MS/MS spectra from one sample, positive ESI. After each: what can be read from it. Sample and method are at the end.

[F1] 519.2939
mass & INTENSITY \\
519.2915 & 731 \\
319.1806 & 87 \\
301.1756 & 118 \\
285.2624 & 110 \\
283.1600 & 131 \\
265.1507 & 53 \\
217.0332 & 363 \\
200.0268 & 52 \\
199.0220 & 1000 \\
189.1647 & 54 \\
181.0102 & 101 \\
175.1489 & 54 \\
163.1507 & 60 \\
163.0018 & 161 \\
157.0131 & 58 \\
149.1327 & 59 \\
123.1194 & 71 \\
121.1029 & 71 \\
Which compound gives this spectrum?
No annotation. Eluted at 308 s.

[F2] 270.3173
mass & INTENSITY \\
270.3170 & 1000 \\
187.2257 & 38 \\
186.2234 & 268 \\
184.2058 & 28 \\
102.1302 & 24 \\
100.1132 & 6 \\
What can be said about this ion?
The ion is C18H40N+. Likely class: Organonitrogen compounds. (p = 1.00). Eluted at 370 s.

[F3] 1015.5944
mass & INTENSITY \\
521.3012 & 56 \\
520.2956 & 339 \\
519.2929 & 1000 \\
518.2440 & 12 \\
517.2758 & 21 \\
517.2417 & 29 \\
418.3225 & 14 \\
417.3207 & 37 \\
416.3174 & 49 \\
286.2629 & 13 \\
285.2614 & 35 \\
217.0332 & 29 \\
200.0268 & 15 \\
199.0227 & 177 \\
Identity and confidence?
The ion is C54H88NaO16+. Likely class: Steroids and steroid derivatives. (p = 0.97). Eluted at 307 s.

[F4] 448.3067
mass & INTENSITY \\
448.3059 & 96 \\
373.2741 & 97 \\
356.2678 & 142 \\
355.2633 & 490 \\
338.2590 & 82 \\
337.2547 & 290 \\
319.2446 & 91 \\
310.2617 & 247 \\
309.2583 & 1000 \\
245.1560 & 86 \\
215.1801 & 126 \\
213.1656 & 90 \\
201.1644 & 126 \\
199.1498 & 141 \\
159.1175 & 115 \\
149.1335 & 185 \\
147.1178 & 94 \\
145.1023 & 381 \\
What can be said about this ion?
The ion is C26H42NO5+. Likely class: Steroids and steroid derivatives. (p = 1.00). Eluted at 305 s.

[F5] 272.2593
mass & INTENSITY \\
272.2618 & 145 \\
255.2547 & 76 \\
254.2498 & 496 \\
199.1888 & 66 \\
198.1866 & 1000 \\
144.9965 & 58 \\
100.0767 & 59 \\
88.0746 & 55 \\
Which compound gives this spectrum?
Peaks explained: 254.2498 C16H32NO+, 198.1866 C12H24NO+. Likely formula C16H33NO2 ([M+H]+, ion C16H34NO2+). (p = 0.78). Eluted at 324 s.

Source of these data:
Organism or sample type: Homo sapiens
Instrument: maXis
Study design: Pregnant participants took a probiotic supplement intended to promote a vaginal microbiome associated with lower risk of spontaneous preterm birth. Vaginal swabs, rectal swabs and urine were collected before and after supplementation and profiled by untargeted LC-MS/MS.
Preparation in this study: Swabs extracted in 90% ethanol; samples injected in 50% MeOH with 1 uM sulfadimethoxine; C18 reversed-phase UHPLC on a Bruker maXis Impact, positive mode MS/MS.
Treatment: before probiotic supplement
Method: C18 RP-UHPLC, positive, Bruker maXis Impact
Material: urine
Clinical group: pregnant
Study: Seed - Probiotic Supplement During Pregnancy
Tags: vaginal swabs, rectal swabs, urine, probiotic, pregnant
